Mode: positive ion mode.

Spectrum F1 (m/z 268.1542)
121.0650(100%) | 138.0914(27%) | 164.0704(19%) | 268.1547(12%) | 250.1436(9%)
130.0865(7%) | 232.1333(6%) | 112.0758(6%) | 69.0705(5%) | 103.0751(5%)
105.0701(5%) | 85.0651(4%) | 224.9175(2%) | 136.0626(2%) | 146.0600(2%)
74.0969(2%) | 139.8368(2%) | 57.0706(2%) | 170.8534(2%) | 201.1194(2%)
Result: Likely formula C14H21NO4 ([M+H]+, ion C14H22NO4+). Class: Phenols. Eluted at 151 s.
Assigned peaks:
  69.0705 C5H9+
  103.0751 C5H11O2+
  105.0701 C8H9+
  112.0758 C6H10NO+
  121.0650 C8H9O+
  130.0865 C6H12NO2+
  138.0914 C8H12NO+
  164.0704 C9H10NO2+
  232.1333 C14H18NO2+ (loss of 2 H2O)
  250.1436 C14H20NO3+ (loss of H2O)
  268.1547 precursor
Candidates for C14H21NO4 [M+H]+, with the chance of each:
  CC(C)(CO)C(O)C(=O)NCCc1ccc(O)cc1 (in silico) (22%)
  something else (78%)

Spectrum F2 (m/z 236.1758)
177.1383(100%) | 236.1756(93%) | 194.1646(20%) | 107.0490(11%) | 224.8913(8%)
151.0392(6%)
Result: Likely formula C13H21N3O ([M+H]+, ion C13H22N3O+). Eluted at 154 s.
Assigned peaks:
  107.0490 C7H7O+
  177.1383 C11H17N2+ (loss of C2H5NO)
  194.1646 C11H20N3+ (loss of C2H2O)
  236.1756 precursor

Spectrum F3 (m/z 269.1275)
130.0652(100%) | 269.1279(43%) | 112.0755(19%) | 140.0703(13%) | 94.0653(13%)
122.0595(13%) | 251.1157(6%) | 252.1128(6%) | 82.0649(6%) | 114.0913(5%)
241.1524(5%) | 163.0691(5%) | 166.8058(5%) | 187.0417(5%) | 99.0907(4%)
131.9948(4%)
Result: Composition C16H17N2O2+; not identified further. Eluted at 155 s.
Assigned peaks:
  82.0649 C5H8N+
  94.0653 C6H8N+
  112.0755 C6H10NO+
  114.0913 C6H12NO+
  122.0595 C7H8NO+
  130.0652 C9H8N+
  140.0703 C7H10NO2+
  269.1279 precursor

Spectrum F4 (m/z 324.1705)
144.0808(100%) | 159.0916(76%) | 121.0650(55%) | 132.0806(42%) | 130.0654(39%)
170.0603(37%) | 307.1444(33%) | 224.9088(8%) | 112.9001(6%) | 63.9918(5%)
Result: Likely formula C19H21N3O2 ([M+H]+, ion C19H22N3O2+). Class: Carboxylic acids and derivatives. Eluted at 165 s.
Assigned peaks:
  121.0650 C8H9O+
  130.0654 C9H8N+
  132.0806 C9H10N+
  144.0808 C10H10N+
  159.0916 C10H11N2+
  170.0603 C11H8NO+
  307.1444 C19H19N2O2+ (loss of NH3)
Candidates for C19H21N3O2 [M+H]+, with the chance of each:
  NC(Cc1c[nH]c2ccccc12)C(=O)NCCc1ccc(O)cc1 (44%)
  something else (56%)

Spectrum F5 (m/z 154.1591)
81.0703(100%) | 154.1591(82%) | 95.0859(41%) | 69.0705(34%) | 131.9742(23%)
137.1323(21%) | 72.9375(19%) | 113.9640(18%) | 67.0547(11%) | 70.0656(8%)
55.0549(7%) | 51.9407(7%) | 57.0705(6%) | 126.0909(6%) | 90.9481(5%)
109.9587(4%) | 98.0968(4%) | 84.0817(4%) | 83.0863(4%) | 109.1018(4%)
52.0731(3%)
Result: Composition C10H20N+; not identified further. May be an in-source fragment. Eluted at 167 s.
Assigned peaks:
  55.0549 C4H7+ (loss of C6H13N)
  57.0705 C4H9+ (loss of C6H11N)
  67.0547 C5H7+ (loss of C5H13N)
  69.0705 C5H9+ (loss of C5H11N)
  70.0656 C4H8N+ (loss of C6H12)
  81.0703 C6H9+ (loss of C4H11N)
  95.0859 C7H11+ (loss of C3H9N)
  137.1323 C10H17+ (loss of NH3)
  154.1591 precursor

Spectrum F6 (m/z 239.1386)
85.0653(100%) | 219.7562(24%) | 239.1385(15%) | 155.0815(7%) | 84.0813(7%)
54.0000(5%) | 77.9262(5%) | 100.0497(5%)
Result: Composition C12H19N2O3+; not identified further. Eluted at 169 s.
Assigned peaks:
  84.0813 C5H10N+
  85.0653 C5H9O+
  155.0815 C7H11N2O2+ (loss of C5H8O)
  239.1385 precursor
Candidates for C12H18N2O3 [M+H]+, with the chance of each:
  3-(4-oxopentyl)-1,3-diazaspiro[4.4]nonane-2,4-dione, CC(=O)CCCN1C(=O)NC2(CCCC2)C1=O (12%)
  something else (88%)

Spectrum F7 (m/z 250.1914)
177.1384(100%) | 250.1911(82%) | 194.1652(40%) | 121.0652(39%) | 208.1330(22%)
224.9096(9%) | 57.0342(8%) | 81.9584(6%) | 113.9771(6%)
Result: Likely formula C14H23N3O ([M+H]+, ion C14H24N3O+). Eluted at 171 s.
Assigned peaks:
  57.0342 C3H5O+
  121.0652 C8H9O+
  177.1384 C11H17N2+ (loss of C3H7NO)
  194.1652 C11H20N3+ (loss of C3H4O)
  250.1911 precursor

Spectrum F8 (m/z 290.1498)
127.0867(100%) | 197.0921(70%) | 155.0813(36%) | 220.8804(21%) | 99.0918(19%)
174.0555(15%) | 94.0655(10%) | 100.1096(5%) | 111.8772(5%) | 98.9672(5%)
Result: Likely formula C15H19N3O3 ([M+H]+, ion C15H20N3O3+). Eluted at 178 s.
Assigned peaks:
  94.0655 C6H8N+
  99.0918 C5H11N2+
  127.0867 C6H11N2O+
  155.0813 C7H11N2O2+
  174.0555 C10H8NO2+
  197.0921 C9H13N2O3+ (loss of C6H7N)

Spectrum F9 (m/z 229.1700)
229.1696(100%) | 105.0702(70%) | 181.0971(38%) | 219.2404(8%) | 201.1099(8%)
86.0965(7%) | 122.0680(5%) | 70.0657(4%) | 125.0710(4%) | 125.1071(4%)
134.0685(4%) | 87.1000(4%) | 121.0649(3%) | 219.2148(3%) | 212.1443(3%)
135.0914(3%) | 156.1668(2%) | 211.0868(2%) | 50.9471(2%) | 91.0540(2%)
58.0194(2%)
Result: Composition C15H21N2+; not identified further. Eluted at 186 s.
Assigned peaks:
  70.0657 C4H8N+
  86.0965 C5H12N+
  105.0702 C8H9+
  125.1071 C7H13N2+
  229.1696 precursor

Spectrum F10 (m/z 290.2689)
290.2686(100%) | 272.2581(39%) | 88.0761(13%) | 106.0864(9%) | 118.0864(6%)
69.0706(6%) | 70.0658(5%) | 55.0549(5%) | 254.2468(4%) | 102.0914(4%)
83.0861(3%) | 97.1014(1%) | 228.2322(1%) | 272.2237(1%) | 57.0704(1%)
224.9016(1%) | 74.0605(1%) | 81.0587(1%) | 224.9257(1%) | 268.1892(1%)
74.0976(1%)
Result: Likely formula C16H35NO3 ([M+H]+, ion C16H36NO3+). Class: Organonitrogen compounds. Eluted at 188 s.
Assigned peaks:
  55.0549 C4H7+
  69.0706 C5H9+
  70.0658 C4H8N+
  83.0861 C6H11+
  88.0761 C4H10NO+
  102.0914 C5H12NO+
  106.0864 C4H12NO2+
  118.0864 C5H12NO2+
  272.2581 C16H34NO2+ (loss of H2O)
  290.2686 precursor
Candidates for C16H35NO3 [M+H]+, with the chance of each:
  1-[bis(2-hydroxyethyl)amino]dodecan-2-ol, CCCCCCCCCCC(O)CN(CCO)CCO (14%)
  something else (86%)

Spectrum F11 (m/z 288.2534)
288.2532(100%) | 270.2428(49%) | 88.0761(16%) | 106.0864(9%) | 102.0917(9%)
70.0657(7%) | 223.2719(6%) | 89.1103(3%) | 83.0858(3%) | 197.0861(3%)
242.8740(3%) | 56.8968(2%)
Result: Composition C16H34NO3+; not identified further. Eluted at 190 s.
Assigned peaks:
  70.0657 C4H8N+
  83.0858 C6H11+
  88.0761 C4H10NO+
  102.0917 C5H12NO+
  106.0864 C4H12NO2+
  270.2428 C16H32NO2+ (loss of H2O)
  288.2532 precursor

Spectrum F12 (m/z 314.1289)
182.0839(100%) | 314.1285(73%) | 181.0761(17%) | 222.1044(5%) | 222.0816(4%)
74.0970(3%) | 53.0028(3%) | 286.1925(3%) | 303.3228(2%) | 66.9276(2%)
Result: Likely formula C20H15N3O ([M+H]+, ion C20H16N3O+). Eluted at 199 s.
Assigned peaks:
  181.0761 C12H9N2+
  182.0839 C12H10N2+•
  314.1285 precursor
Candidates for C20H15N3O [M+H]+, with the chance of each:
  3-(9H-pyrido[3,4-b]indol-1-ylmethyl)-1,3-dihydroindol-2-one, O=C1Nc2ccccc2C1Cc1nccc2c1[nH]c1ccccc12 (21%)
  something else (79%)

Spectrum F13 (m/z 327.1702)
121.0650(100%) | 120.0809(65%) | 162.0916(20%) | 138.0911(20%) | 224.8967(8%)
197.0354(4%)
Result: Likely formula C19H22N2O3 ([M+H]+, ion C19H23N2O3+). Eluted at 200 s.
Assigned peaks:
  120.0809 C8H10N+
  121.0650 C8H9O+
  138.0911 C8H12NO+
  162.0916 C10H12NO+
Candidates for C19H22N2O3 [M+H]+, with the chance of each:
  CC(=O)NC(Cc1ccccc1)C(=O)NCCc1ccc(O)cc1 (in silico) (15%)
  something else (85%)

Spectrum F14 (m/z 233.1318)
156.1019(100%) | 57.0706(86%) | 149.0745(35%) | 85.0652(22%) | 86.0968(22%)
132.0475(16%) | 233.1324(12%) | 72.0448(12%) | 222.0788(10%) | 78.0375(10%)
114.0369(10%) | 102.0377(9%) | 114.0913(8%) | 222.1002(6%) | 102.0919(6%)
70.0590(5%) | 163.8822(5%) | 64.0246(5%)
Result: Likely formula C10H20N2O2S ([M+H]+, ion C10H21N2O2S+). Class: Carboxylic acids and derivatives. Eluted at 205 s.
Assigned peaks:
  57.0706 C4H9+
  72.0448 C3H6NO+
  78.0375 C2H8NS+
  85.0652 C5H9O+
  86.0968 C5H12N+
  102.0377 C4H8NS+
  102.0919 C5H12NO+
  114.0369 C5H8NS+
  114.0913 C6H12NO+
  132.0475 C5H10NOS+
  149.0745 C5H13N2OS+ (loss of C5H8O)
  156.1019 C8H14NO2+ (loss of C2H7NS)
  233.1324 precursor
Candidates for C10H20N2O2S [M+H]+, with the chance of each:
  CCC(C)C(=O)NCCC(=O)NCCS (in silico) (15%)
  something else (85%)

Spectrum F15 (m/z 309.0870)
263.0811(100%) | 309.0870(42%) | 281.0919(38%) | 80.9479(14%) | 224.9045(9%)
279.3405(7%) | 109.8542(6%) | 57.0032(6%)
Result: Likely formula C17H12N2O4 ([M+H]+, ion C17H13N2O4+). Eluted at 212 s.
Assigned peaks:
  263.0811 C16H11N2O2+ (loss of CH2O2)
  281.0919 C16H13N2O3+ (loss of CO)
  309.0870 precursor
Candidates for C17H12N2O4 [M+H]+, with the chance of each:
  Flazin, O=C(O)c1cc2c([nH]c3ccccc32)c(-c2ccc(CO)o2)n1 (46%)
  something else (54%)

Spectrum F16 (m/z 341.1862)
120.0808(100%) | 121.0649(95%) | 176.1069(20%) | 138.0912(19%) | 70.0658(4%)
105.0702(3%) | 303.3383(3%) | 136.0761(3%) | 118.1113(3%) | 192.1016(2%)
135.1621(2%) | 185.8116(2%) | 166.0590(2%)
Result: Likely formula C20H24N2O3 ([M+H]+, ion C20H25N2O3+). Eluted at 217 s.
Assigned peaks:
  120.0808 C8H10N+
  121.0649 C8H9O+
  138.0912 C8H12NO+
  176.1069 C11H14NO+
Candidates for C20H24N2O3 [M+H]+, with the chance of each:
  CCC(=O)NC(Cc1ccccc1)C(=O)NCCc1ccc(O)cc1 (in silico) (20%)
  something else (80%)

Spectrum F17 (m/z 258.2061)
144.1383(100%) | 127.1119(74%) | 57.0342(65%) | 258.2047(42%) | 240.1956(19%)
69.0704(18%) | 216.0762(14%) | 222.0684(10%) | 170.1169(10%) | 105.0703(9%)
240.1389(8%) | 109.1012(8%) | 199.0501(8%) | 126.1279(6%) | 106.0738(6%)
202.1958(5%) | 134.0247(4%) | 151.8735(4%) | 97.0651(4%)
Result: Likely formula C14H27NO3 ([M+H]+, ion C14H28NO3+). Eluted at 220 s.
Assigned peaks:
  57.0342 C3H5O+
  69.0704 C5H9+
  97.0651 C6H9O+
  105.0703 C8H9+
  109.1012 C8H13+
  126.1279 C8H16N+
  127.1119 C8H15O+
  144.1383 C8H18NO+
  170.1169 C9H16NO2+ (loss of C5H12O)
  240.1956 C14H26NO2+ (loss of H2O)
  258.2047 precursor

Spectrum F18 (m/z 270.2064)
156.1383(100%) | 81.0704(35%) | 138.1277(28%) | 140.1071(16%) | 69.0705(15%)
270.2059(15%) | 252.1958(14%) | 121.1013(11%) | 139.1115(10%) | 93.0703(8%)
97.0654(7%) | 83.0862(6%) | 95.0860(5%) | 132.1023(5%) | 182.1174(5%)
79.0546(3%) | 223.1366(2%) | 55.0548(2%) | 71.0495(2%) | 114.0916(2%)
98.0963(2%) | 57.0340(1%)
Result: Composition C15H28NO3+; not identified further. Eluted at 230 s.
Assigned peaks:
  69.0705 C5H9+
  81.0704 C6H9+
  83.0862 C6H11+
  93.0703 C7H9+
  95.0860 C7H11+
  97.0654 C6H9O+
  121.1013 C9H13+
  132.1023 C6H14NO2+
  138.1277 C9H16N+
  139.1115 C9H15O+
  140.1071 C8H14NO+
  156.1383 C9H18NO+
  182.1174 C10H16NO2+ (loss of C5H12O)
  252.1958 C15H26NO2+ (loss of H2O)
  270.2059 precursor

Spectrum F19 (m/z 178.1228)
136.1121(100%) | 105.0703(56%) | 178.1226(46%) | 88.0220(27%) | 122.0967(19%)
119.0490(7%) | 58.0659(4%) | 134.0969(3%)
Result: Likely formula C11H15NO ([M+H]+, ion C11H16NO+). Class: Benzene and substituted derivatives. Eluted at 230 s.
Assigned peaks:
  105.0703 C8H9+ (loss of C3H7NO)
  119.0490 C8H7O+ (loss of C3H9N)
  122.0967 C8H12N+ (loss of C3H4O)
  136.1121 C9H14N+ (loss of C2H2O)
  178.1226 precursor

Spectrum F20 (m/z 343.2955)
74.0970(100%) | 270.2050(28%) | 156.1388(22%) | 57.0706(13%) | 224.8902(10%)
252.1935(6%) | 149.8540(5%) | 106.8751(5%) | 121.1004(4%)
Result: Composition C19H39N2O3+; not identified further. Eluted at 230 s.
Assigned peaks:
  57.0706 C4H9+
  74.0970 C4H12N+
  121.1004 C9H13+
  156.1388 C9H18NO+

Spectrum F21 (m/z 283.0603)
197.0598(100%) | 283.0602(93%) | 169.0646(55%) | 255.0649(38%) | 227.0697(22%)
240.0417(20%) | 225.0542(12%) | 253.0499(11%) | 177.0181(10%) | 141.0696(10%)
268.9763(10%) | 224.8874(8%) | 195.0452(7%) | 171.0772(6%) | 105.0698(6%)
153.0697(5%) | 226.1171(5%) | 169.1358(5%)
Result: Composition C16H11O5+; not identified further. Eluted at 253 s.
Assigned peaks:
  153.0697 C12H9+
  169.0646 C12H9O+
  177.0181 C9H5O4+
  195.0452 C13H7O2+ (loss of C3H4O3)
  197.0598 C13H9O2+ (loss of C3H2O3)
  225.0542 C14H9O3+ (loss of C2H2O2)
  227.0697 C14H11O3+ (loss of C2O2)
  240.0417 C14H8O4+•
  253.0499 C15H9O4+ (loss of CH2O)
  255.0649 C15H11O4+ (loss of CO)
  283.0602 precursor

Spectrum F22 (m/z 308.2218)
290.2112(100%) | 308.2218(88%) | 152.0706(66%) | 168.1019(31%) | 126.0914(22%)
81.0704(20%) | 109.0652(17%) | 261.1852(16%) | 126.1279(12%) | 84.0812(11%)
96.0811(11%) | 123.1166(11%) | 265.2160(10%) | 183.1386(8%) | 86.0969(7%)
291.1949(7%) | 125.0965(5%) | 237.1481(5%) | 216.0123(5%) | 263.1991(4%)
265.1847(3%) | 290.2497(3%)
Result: Likely formula C18H29NO3 ([M+H]+, ion C18H30NO3+). Eluted at 258 s.
Assigned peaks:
  81.0704 C6H9+
  84.0812 C5H10N+
  86.0969 C5H12N+
  96.0811 C6H10N+
  109.0652 C7H9O+
  123.1166 C9H15+
  125.0965 C8H13O+
  126.0914 C7H12NO+
  126.1279 C8H16N+
  152.0706 C8H10NO2+
  168.1019 C9H14NO2+
  183.1386 C11H19O2+
  237.1481 C14H21O3+ (loss of C4H9N)
  261.1852 C17H25O2+ (loss of CH5NO)
  265.2160 C17H29O2+ (loss of HNCO)
  290.2112 C18H28NO2+ (loss of H2O)
  291.1949 C18H27O3+ (loss of NH3)
  308.2218 precursor

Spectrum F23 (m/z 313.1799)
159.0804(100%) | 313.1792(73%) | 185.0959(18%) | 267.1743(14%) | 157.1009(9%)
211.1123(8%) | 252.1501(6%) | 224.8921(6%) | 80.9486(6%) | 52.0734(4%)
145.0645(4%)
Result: Composition C20H25O3+; not identified further. Class: Prenol lipids. Eluted at 261 s.
Assigned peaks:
  157.1009 C12H13+
  159.0804 C11H11O+
  185.0959 C13H13O+
  211.1123 C15H15O+
  267.1743 C19H23O+ (loss of CH2O2)
  313.1792 precursor

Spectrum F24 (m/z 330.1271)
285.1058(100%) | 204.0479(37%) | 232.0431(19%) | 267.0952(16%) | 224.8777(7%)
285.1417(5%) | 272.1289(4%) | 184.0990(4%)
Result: Tentative composition C17H20N3O2S+. Eluted at 268 s.
Assigned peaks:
  204.0479 C11H10NOS+
  232.0431 C12H10NO2S+ (loss of C5H10N2)
  267.0952 C16H15N2S+ (loss of CH5NO2)
  285.1058 C16H17N2OS+ (loss of CH3NO)
Candidates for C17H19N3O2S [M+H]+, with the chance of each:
  CC(C)C(NC(=O)c1cccc(Sc2ccccc2)n1)C(N)=O (in silico) (13%)
  something else (87%)

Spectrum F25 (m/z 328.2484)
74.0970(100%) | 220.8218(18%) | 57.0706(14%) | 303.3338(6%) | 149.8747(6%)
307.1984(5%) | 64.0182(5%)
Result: Composition C18H34NO4+; not identified further. Eluted at 272 s.
Assigned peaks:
  57.0706 C4H9+
  64.0182 C4H2N+
  74.0970 C4H12N+

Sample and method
Organism: Bacillus subtilis
MS platform: Q Exactive HF
Preparation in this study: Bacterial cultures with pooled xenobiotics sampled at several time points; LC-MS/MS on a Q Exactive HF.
Time: time point 9
Treatment: control (no xenobiotics)
Method: Q Exactive HF
Study: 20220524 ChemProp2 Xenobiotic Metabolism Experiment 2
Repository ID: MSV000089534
